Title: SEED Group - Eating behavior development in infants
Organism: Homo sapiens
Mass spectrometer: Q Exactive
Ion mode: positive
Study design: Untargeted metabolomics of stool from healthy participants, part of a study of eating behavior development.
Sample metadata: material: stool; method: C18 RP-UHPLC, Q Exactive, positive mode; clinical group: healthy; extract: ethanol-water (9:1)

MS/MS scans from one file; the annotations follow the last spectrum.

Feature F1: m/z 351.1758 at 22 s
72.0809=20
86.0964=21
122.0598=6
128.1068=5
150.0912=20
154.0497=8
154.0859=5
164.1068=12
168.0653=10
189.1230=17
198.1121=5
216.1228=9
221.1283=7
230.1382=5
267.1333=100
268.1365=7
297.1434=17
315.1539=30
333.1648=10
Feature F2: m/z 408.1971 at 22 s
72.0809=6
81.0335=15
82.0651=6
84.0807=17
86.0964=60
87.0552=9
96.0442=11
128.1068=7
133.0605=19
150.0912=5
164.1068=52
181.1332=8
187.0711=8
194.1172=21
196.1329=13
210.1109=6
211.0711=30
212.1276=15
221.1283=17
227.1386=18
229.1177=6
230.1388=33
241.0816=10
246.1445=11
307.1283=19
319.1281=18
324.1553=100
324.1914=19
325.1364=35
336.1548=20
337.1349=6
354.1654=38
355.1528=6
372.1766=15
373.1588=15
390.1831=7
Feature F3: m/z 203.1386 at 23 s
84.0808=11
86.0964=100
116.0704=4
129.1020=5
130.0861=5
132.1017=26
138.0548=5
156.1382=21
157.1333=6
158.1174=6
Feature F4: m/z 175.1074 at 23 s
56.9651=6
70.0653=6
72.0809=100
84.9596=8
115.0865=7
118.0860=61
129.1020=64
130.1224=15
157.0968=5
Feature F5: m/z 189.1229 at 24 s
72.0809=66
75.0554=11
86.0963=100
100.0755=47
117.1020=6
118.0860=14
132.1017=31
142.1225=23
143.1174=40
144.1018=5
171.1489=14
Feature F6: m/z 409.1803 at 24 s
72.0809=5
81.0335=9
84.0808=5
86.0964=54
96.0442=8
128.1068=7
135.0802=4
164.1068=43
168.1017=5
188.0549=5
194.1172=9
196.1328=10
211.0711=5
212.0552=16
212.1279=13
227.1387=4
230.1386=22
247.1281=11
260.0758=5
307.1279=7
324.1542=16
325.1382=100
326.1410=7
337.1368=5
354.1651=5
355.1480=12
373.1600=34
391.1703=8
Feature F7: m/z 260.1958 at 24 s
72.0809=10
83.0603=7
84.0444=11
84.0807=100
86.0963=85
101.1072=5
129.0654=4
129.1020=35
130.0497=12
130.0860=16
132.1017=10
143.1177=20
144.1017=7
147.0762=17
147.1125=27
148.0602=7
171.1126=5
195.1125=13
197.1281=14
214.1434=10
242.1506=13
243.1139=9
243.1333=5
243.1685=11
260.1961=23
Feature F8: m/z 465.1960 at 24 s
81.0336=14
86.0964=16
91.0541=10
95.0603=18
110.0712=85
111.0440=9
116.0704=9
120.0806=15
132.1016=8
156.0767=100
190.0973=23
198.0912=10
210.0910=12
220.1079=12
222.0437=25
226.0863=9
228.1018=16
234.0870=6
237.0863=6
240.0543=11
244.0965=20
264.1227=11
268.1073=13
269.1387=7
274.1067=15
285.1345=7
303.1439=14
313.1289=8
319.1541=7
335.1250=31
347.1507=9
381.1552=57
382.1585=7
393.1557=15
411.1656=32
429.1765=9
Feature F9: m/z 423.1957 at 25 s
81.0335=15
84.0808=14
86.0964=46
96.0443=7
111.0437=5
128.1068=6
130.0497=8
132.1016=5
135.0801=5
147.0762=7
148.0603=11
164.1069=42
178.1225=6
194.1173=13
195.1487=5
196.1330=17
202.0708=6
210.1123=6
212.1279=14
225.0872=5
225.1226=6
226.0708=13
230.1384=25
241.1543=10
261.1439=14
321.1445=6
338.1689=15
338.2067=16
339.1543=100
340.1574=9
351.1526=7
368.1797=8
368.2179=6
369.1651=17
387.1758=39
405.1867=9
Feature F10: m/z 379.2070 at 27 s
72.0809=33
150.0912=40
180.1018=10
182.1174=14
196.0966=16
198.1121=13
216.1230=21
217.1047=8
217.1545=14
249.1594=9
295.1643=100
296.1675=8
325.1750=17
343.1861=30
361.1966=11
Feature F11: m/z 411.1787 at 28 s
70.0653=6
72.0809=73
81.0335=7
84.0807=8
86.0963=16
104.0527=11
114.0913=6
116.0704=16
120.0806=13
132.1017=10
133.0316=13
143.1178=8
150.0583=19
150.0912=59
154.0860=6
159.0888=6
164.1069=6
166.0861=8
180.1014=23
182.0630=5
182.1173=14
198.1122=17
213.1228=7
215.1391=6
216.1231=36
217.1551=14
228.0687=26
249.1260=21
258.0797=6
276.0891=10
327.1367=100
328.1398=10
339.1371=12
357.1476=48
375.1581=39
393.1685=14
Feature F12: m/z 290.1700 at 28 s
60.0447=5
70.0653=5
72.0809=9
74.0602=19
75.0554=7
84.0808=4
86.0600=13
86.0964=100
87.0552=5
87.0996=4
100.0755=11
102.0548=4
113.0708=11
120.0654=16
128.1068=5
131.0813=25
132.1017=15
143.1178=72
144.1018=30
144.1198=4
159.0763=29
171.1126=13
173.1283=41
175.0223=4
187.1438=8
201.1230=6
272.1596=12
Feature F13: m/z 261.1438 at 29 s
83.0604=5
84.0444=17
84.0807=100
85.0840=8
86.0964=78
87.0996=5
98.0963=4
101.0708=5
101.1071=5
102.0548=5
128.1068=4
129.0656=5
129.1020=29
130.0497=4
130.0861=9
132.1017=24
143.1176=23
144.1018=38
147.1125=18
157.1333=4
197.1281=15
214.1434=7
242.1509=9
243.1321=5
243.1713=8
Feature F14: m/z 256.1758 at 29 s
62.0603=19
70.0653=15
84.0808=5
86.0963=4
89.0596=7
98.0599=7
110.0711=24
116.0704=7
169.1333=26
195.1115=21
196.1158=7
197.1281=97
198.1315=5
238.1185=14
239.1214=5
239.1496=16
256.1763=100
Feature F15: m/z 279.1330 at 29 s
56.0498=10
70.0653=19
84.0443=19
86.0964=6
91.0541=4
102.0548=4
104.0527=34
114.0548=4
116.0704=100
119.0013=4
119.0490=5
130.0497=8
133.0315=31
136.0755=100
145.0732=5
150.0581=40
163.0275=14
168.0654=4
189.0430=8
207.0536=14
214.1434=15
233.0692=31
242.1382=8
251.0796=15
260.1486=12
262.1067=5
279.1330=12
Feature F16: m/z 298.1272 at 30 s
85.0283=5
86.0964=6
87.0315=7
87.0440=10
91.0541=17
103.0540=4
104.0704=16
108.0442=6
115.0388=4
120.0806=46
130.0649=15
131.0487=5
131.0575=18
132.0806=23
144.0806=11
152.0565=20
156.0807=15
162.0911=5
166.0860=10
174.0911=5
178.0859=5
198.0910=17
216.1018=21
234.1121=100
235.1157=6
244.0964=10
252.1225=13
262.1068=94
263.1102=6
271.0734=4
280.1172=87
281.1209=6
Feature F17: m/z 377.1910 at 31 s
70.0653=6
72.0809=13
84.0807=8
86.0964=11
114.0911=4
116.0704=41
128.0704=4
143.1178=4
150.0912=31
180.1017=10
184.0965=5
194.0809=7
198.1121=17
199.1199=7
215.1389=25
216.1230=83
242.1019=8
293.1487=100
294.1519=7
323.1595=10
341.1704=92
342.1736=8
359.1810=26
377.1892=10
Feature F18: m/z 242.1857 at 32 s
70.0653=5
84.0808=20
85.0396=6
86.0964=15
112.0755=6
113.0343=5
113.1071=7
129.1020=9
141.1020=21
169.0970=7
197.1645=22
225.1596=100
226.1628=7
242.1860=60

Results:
F1 (351.1758): Ion C14H27N2O8+, likely [M+H]+ of C14H26N2O8; structure open.
Peak assignments: 333.1648 C14H25N2O7+ loss of H2O; 315.1539 C14H23N2O6+ loss of 2 H2O; 297.1434 C14H21N2O5+ loss of 3 H2O; 267.1333 C13H19N2O4+ loss of CH8O4; 230.1382 C11H20NO4+; 221.1283 C12H17N2O2+; 216.1228 C10H18NO4+; 198.1121 C10H16NO3+; 189.1230 C8H17N2O3+; 168.0653 C8H10NO3+; 164.1068 C10H14NO+; 154.0859 C8H12NO2+; 154.0497 C7H8NO3+; 150.0912 C9H12NO+; 128.1068 C7H14NO+; 122.0598 C7H8NO+; 86.0964 C5H12N+; 72.0809 C4H10N+
Possible structures for C14H26N2O8 [M+H]+ (probability): CC(=O)NC(CCCCNCC(=O)C(O)C(O)C(O)CO)C(=O)O (in silico): 0.12; CC(=O)NC(CCCCNCC1(O)OCC(O)C(O)C1O)C(=O)O: 0.05; something else: 0.83
F2 (408.1971): Ion C16H30N3O9+, likely [M+H]+ of C16H29N3O9; structure open. Likely class: Carboxylic acids and derivatives.
Peak assignments: 373.1588 C16H25N2O8+ loss of H2O + NH3; 372.1766 C16H26N3O7+ loss of 2 H2O; 354.1654 C16H24N3O6+ loss of 3 H2O; 336.1548 C16H22N3O5+ loss of H8O4; 324.1553 C15H22N3O5+ loss of CH8O4; 319.1281 C16H19N2O5+ loss of H11NO4; 307.1283 C15H19N2O5+; 246.1445 C10H20N3O4+; 230.1388 C11H20NO4+; 229.1177 C10H17N2O4+; 227.1386 C11H19N2O3+; 221.1283 C12H17N2O2+; 212.1276 C11H18NO3+; 211.0711 C9H11N2O4+; 196.1329 C11H18NO2+; 194.1172 C11H16NO2+; 187.0711 C7H11N2O4+; 181.1332 C10H17N2O+; 164.1068 C10H14NO+; 150.0912 C9H12NO+; 133.0605 C4H9N2O3+; 128.1068 C7H14NO+; 96.0442 C5H6NO+; 87.0552 C3H7N2O+; 86.0964 C5H12N+; 84.0807 C5H10N+; 82.0651 C5H8N+; 81.0335 C5H5O+; 72.0809 C4H10N+
Possible structures for C16H29N3O9 [M+H]+ (probability): CCC(C)C(NCC1(O)OCC(O)C(O)C1O)C(=O)NC(CC(N)=O)C(=O)O: 0.10; CC(C)CC(NCC(=O)C(O)C(O)C(O)CO)C(=O)NC(CC(N)=O)C(=O)O (in silico): 0.07; something else: 0.83
F3 (203.1386): Level 3: related to the [M+H]+ ion of Gly-Ile, CCC(C)C(NC(=O)CN)C(=O)O, with +CH2 (+14.0157 Da). Ion C9H19N2O3+, neutral C9H18N2O3. Treat the relationship as a lead only.
Peak assignments: 158.1174 C8H16NO2+ loss of CH3NO; 157.1333 C8H17N2O+ loss of CH2O2; 132.1017 C6H14NO2+ loss of C3H5NO; 130.0861 C6H12NO2+ loss of C3H7NO; 129.1020 C6H13N2O+ loss of C3H6O2; 116.0704 C5H10NO2+ loss of C4H9NO; 86.0964 C5H12N+; 84.0808 C5H10N+
F4 (175.1074): Putatively Gly-Val (C7H14N2O3, [M+H]+): CC(C)C(NC(=O)CN)C(=O)O Alternative with the same formula: CC(CC(N)=O)NC(C)C(=O)O. Compound class: Organic acids and derivatives > Carboxylic acids and derivatives.
Peak assignments: 157.0968 C7H13N2O2+ loss of H2O; 129.1020 C6H13N2O+ loss of CH2O2; 118.0860 C5H12NO2+ loss of C2H3NO; 115.0865 C5H11N2O+ loss of C2H4O2; 72.0809 C4H10N+; 70.0653 C4H8N+
F5 (189.1229): Ion formula C8H17N2O3+; adduct and structure open. Likely class: Carboxylic acids and derivatives. (p = 1.00).
Peak assignments: 144.1018 C7H14NO2+ loss of CH3NO; 143.1174 C7H15N2O+ loss of CH2O2; 132.1017 C6H14NO2+ loss of C2H3NO; 118.0860 C5H12NO2+ loss of C3H5NO; 117.1020 C5H13N2O+ loss of C3H4O2; 100.0755 C5H10NO+ loss of C3H7NO2; 86.0963 C5H12N+; 75.0554 C2H7N2O+; 72.0809 C4H10N+
F6 (409.1803): Ion C16H29N2O10+, likely [M+H]+ of C16H28N2O10; structure open. Likely class: Carboxylic acids and derivatives.
Peak assignments: 391.1703 C16H27N2O9+ loss of H2O; 373.1600 C16H25N2O8+ loss of 2 H2O; 355.1480 C16H23N2O7+ loss of 3 H2O; 325.1382 C15H21N2O6+ loss of CH8O4; 307.1279 C15H19N2O5+; 260.0758 C10H14NO7+; 247.1281 C10H19N2O5+; 230.1386 C11H20NO4+; 227.1387 C11H19N2O3+; 212.1279 C11H18NO3+; 212.0552 C9H10NO5+; 211.0711 C9H11N2O4+; 196.1328 C11H18NO2+; 194.1172 C11H16NO2+; 188.0549 C7H10NO5+; 168.1017 C9H14NO2+; 164.1068 C10H14NO+; 135.0802 C9H11O+; 128.1068 C7H14NO+; 96.0442 C5H6NO+; 86.0964 C5H12N+; 84.0808 C5H10N+; 81.0335 C5H5O+; 72.0809 C4H10N+
Possible structures for C16H28N2O10 [M+H]+ (probability): N-(1-deoxyfructos-1-yl)-isoleucyl-aspartate, CCC(C)C(NCC1(O)OCC(O)C(O)C1O)C(=O)NC(CC(=O)O)C(=O)O: 0.24; CC(C)CC(NCC(=O)C(O)C(O)C(O)CO)C(=O)NC(CC(=O)O)C(=O)O (in silico): 0.04; something else: 0.72
F7 (260.1958): Ion formula C12H26N3O3+; adduct and structure open. Likely class: Carboxylic acids and derivatives. (p = 1.00).
Peak assignments: 260.1961 C12H26N3O3+ (precursor); 214.1434 C11H20NO3+ loss of CH6N2; 197.1281 C10H17N2O2+ loss of C2H9NO; 171.1126 C8H15N2O2+ loss of C4H11NO; 147.1125 C6H15N2O2+; 147.0762 C5H11N2O3+; 144.1017 C7H14NO2+; 143.1177 C7H15N2O+; 132.1017 C6H14NO2+; 130.0860 C6H12NO2+; 130.0497 C5H8NO3+; 129.1020 C6H13N2O+; 129.0654 C5H9N2O2+; 101.1072 C5H13N2+; 86.0963 C5H12N+; 84.0807 C5H10N+; 84.0444 C4H6NO+; 83.0603 C4H7N2+; 72.0809 C4H10N+
F8 (465.1960): Ion C21H29N4O8+, likely [M+H]+ of C21H28N4O8; structure open. Likely class: Carboxylic acids and derivatives. (p = 0.97).
Peak assignments: 429.1765 C21H25N4O6+ loss of 2 H2O; 411.1656 C21H23N4O5+ loss of 3 H2O; 335.1250 C16H19N2O6+; 285.1345 C15H17N4O2+; 274.1067 C15H16NO4+; 268.1073 C15H14N3O2+; 264.1227 C14H18NO4+; 244.0965 C14H14NO3+; 237.0863 C11H13N2O4+; 234.0870 C11H12N3O3+; 228.1018 C14H14NO2+; 226.0863 C14H12NO2+; 220.1079 C11H14N3O2+; 210.0910 C14H12NO+; 198.0912 C13H12NO+; 190.0973 C10H12N3O+; 156.0767 C6H10N3O2+; 132.1016 C6H14NO2+; 120.0806 C8H10N+; 116.0704 C5H10NO2+; 111.0440 C6H7O2+; 110.0712 C5H8N3+; 95.0603 C5H7N2+; 91.0541 C7H7+; 86.0964 C5H12N+; 81.0336 C5H5O+
Possible structures for C21H28N4O8 [M+H]+ (probability): O=C(O)C(Cc1cnc[nH]1)NC(=O)C(Cc1ccccc1)NCC(=O)C(O)C(O)C(O)CO (in silico): 0.13; something else: 0.87
F9 (423.1957): Ion C17H31N2O10+, likely [M+H]+ of C17H30N2O10; structure open. Likely class: Carboxylic acids and derivatives. (p = 0.93).
Peak assignments: 405.1867 C17H29N2O9+ loss of H2O; 387.1758 C17H27N2O8+ loss of 2 H2O; 369.1651 C17H25N2O7+ loss of 3 H2O; 339.1543 C16H23N2O6+ loss of CH8O4; 321.1445 C16H21N2O5+; 261.1439 C11H21N2O5+; 241.1543 C12H21N2O3+; 230.1384 C11H20NO4+; 226.0708 C10H12NO5+; 225.1226 C11H17N2O3+; 225.0872 C10H13N2O4+; 212.1279 C11H18NO3+; 210.1123 C11H16NO3+; 202.0708 C8H12NO5+; 196.1330 C11H18NO2+; 195.1487 C11H19N2O+; 194.1173 C11H16NO2+; 178.1225 C11H16NO+; 164.1069 C10H14NO+; 148.0603 C5H10NO4+; 147.0762 C5H11N2O3+; 135.0801 C9H11O+; 132.1016 C6H14NO2+; 130.0497 C5H8NO3+; 128.1068 C7H14NO+; 111.0437 C6H7O2+; 96.0443 C5H6NO+; 86.0964 C5H12N+; 84.0808 C5H10N+; 81.0335 C5H5O+
Possible structures for C17H30N2O10 [M+H]+ (probability): N-Fructosyl isoleucylglutamate, CCC(C)C(NCC1(O)OCC(O)C(O)C1O)C(=O)NC(CCC(=O)O)C(=O)O: 0.14; CC(C)CC(NCC(=O)C(O)C(O)C(O)CO)C(=O)NC(CCC(=O)O)C(=O)O (in silico): 0.10; something else: 0.76
F10 (379.2070): Ion C16H31N2O8+, likely [M+H]+ of C16H30N2O8; structure open. Likely class: Carboxylic acids and derivatives. (p = 0.99).
Peak assignments: 361.1966 C16H29N2O7+ loss of H2O; 343.1861 C16H27N2O6+ loss of 2 H2O; 325.1750 C16H25N2O5+ loss of 3 H2O; 295.1643 C15H23N2O4+ loss of CH8O4; 249.1594 C14H21N2O2+; 217.1545 C10H21N2O3+; 216.1230 C10H18NO4+; 198.1121 C10H16NO3+; 196.0966 C10H14NO3+; 182.1174 C10H16NO2+; 180.1018 C10H14NO2+; 150.0912 C9H12NO+; 72.0809 C4H10N+
Possible structures for C16H30N2O8 [M+H]+ (probability): CC(C)C(NC(=O)C(NCC(=O)C(O)C(O)C(O)CO)C(C)C)C(=O)O (in silico): 0.12; CC(C)C(NC(=O)C(NCC1(O)OC(CO)C(O)C1O)C(C)C)C(=O)O (in silico): 0.04; something else: 0.84
F11 (411.1787): Ion C16H31N2O8S+, likely [M+H]+ of C16H30N2O8S; structure open. Likely class: Carboxylic acids and derivatives. (p = 0.92).
Peak assignments: 393.1685 C16H29N2O7S+ loss of H2O; 375.1581 C16H27N2O6S+ loss of 2 H2O; 357.1476 C16H25N2O5S+ loss of 3 H2O; 339.1371 C16H23N2O4S+ loss of H8O4; 327.1367 C15H23N2O4S+ loss of CH8O4; 276.0891 C11H18NO5S+; 249.1260 C10H21N2O3S+; 217.1551 C10H21N2O3+; 216.1231 C10H18NO4+; 215.1391 C10H19N2O3+; 213.1228 C10H17N2O3+; 198.1122 C10H16NO3+; 182.1173 C10H16NO2+; 182.0630 C9H12NOS+; 180.1014 C10H14NO2+; 166.0861 C9H12NO2+; 164.1069 C10H14NO+; 154.0860 C8H12NO2+; 150.0912 C9H12NO+; 150.0583 C5H12NO2S+; 143.1178 C7H15N2O+; 133.0316 C5H9O2S+; 132.1017 C6H14NO2+; 120.0806 C8H10N+; 116.0704 C5H10NO2+; 114.0913 C6H12NO+; 104.0527 C4H10NS+; 86.0963 C5H12N+; 84.0807 C5H10N+; 81.0335 C5H5O+; 72.0809 C4H10N+; 70.0653 C4H8N+
Possible structures for C16H30N2O8S [M+H]+ (probability): CSCCC(NC(=O)C(NCC(=O)C(O)C(O)C(O)CO)C(C)C)C(=O)O (in silico): 0.07; CSCCC(NC(=O)C(NCC1(O)OCC(O)C(O)C1O)C(C)C)C(=O)O (in silico): 0.03; something else: 0.90
F12 (290.1700): Ion C12H24N3O5+, likely [M+H]+ of C12H23N3O5; structure open. (p = 0.96).
Peak assignments: 272.1596 C12H22N3O4+ loss of H2O; 201.1230 C9H17N2O3+ loss of C3H7NO2; 187.1438 C9H19N2O2+; 173.1283 C8H17N2O2+; 171.1126 C8H15N2O2+; 159.0763 C6H11N2O3+; 144.1018 C7H14NO2+; 143.1178 C7H15N2O+; 132.1017 C6H14NO2+; 131.0813 C5H11N2O2+; 128.1068 C7H14NO+; 120.0654 C4H10NO3+; 113.0708 C5H9N2O+; 102.0548 C4H8NO2+; 100.0755 C5H10NO+; 87.0552 C3H7N2O+; 86.0964 C5H12N+; 86.0600 C4H8NO+; 84.0808 C5H10N+; 75.0554 C2H7N2O+; 74.0602 C3H8NO+; 72.0809 C4H10N+; 70.0653 C4H8N+; 60.0447 C2H6NO+
Possible structures for C12H23N3O5 [M+H]+ (probability): Gly-Ile-Thr, CCC(C)C(NC(=O)CN)C(=O)NC(C(=O)O)C(C)O: 0.23; Gly-Leu-Thr, CC(C)CC(NC(=O)CN)C(=O)NC(C(=O)O)C(C)O: 0.05; something else: 0.72
F13 (261.1438): Ion C11H21N2O5+, likely [M+H]+ of C11H20N2O5; structure open. Likely class: Carboxylic acids and derivatives. (p = 0.94).
Peak assignments: 197.1281 C10H17N2O2+ loss of CH2O2 + H2O; 157.1333 C8H17N2O+; 147.1125 C6H15N2O2+; 144.1018 C7H14NO2+; 143.1176 C7H15N2O+; 132.1017 C6H14NO2+; 130.0861 C6H12NO2+; 130.0497 C5H8NO3+; 129.1020 C6H13N2O+; 129.0656 C5H9N2O2+; 128.1068 C7H14NO+; 102.0548 C4H8NO2+; 101.1071 C5H13N2+; 101.0708 C4H9N2O+; 98.0963 C6H12N+; 86.0964 C5H12N+; 84.0807 C5H10N+; 84.0444 C4H6NO+; 83.0604 C4H7N2+
Possible structures for C11H20N2O5 [M+H]+ (probability): gamma-Glu-Ile, CCC(C)C(NC(=O)CCC(N)C(=O)O)C(=O)O: 0.07; gamma-Glutamylleucine, CC(C)CC(NC(=O)CCC(N)C(=O)O)C(=O)O: 0.04; something else: 0.89
F14 (256.1758): Best ion formula, uncertain: C11H22N5O2+. (p = 0.75).
Peak assignments: 256.1763 C11H22N5O2+ (precursor); 239.1496 C11H19N4O2+ loss of NH3; 197.1281 C10H17N2O2+ loss of CH5N3; 169.1333 C9H17N2O+ loss of C2H5N3O; 116.0704 C5H10NO2+; 110.0711 C5H8N3+; 98.0599 C5H8NO+; 86.0963 C5H12N+; 84.0808 C5H10N+; 70.0653 C4H8N+; 62.0603 C2H8NO+
Possible structures for C11H21N5O2 [M+H]+ (probability): CC(C)C1NC(=O)C(CCCNC(=N)N)NC1=O (in silico): 0.17; something else: 0.83
F15 (279.1330): Ion formula C14H19N2O4+; adduct and structure open. Likely class: Carboxylic acids and derivatives. May be an in-source fragment.
Peak assignments: 279.1330 C14H19N2O4+ (precursor); 262.1067 C14H16NO4+ loss of NH3; 233.0692 C12H11NO4+•; 207.0536 C10H9NO4+•; 168.0654 C8H10NO3+; 136.0755 C8H10NO+; 130.0497 C5H8NO3+; 119.0490 C8H7O+; 116.0704 C5H10NO2+; 114.0548 C5H8NO2+; 102.0548 C4H8NO2+; 91.0541 C7H7+; 86.0964 C5H12N+; 84.0443 C4H6NO+; 70.0653 C4H8N+; 56.0498 C3H6N+
F16 (298.1272): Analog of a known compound (O=CC(NC(Cc1ccccc1)C(=O)O)C(O)C(O)C(O)CO); mass difference -30.0106, -CH2O. Ion C14H20NO6+, neutral C14H19NO6. The link is tentative.
Peak assignments: 280.1172 C14H18NO5+ loss of H2O; 262.1068 C14H16NO4+ loss of 2 H2O; 252.1225 C13H18NO4+ loss of CH2O2; 244.0964 C14H14NO3+ loss of 3 H2O; 234.1121 C13H16NO3+ loss of CH2O2 + H2O; 216.1018 C13H14NO2+ loss of CH6O4; 198.0910 C13H12NO+; 178.0859 C10H12NO2+; 174.0911 C11H12NO+; 166.0860 C9H12NO2+; 162.0911 C10H12NO+; 156.0807 C11H10N+; 144.0806 C10H10N+; 132.0806 C9H10N+; 131.0487 C9H7O+; 130.0649 C9H8N+; 120.0806 C8H10N+; 103.0540 C8H7+; 91.0541 C7H7+; 87.0440 C4H7O2+; 85.0283 C4H5O2+
F17 (377.1910): Ion C16H29N2O8+, likely [M+H]+ of C16H28N2O8; structure open. Likely class: Carboxylic acids and derivatives. (p = 0.90).
Peak assignments: 377.1892 C16H29N2O8+ (precursor); 359.1810 C16H27N2O7+ loss of H2O; 341.1704 C16H25N2O6+ loss of 2 H2O; 323.1595 C16H23N2O5+ loss of 3 H2O; 293.1487 C15H21N2O4+ loss of CH8O4; 242.1019 C11H16NO5+; 216.1230 C10H18NO4+; 215.1389 C10H19N2O3+; 198.1121 C10H16NO3+; 194.0809 C10H12NO3+; 184.0965 C9H14NO3+; 180.1017 C10H14NO2+; 150.0912 C9H12NO+; 143.1178 C7H15N2O+; 128.0704 C6H10NO2+; 116.0704 C5H10NO2+; 114.0911 C6H12NO+; 86.0964 C5H12N+; 84.0807 C5H10N+; 72.0809 C4H10N+; 70.0653 C4H8N+
Possible structures for C16H28N2O8 [M+H]+ (probability): CC(C)C(NCC(=O)C(O)C(O)C(O)CO)C(=O)N1CCCC1C(=O)O (in silico): 0.09; CC(C)C(NCC1(O)OC(CO)C(O)C1O)C(=O)N1CCCC1C(=O)O (in silico): 0.05; something else: 0.86
F18 (242.1857): Ion formula C12H24N3O2+; adduct and structure open. (p = 0.96).
Peak assignments: 242.1860 C12H24N3O2+ (precursor); 225.1596 C12H21N2O2+ loss of NH3; 197.1645 C11H21N2O+ loss of CH3NO; 169.0970 C8H13N2O2+ loss of C4H11N; 141.1020 C7H13N2O+; 129.1020 C6H13N2O+; 113.1071 C6H13N2+; 113.0343 C4H5N2O2+; 112.0755 C6H10NO+; 86.0964 C5H12N+; 85.0396 C3H5N2O+; 84.0808 C5H10N+; 70.0653 C4H8N+
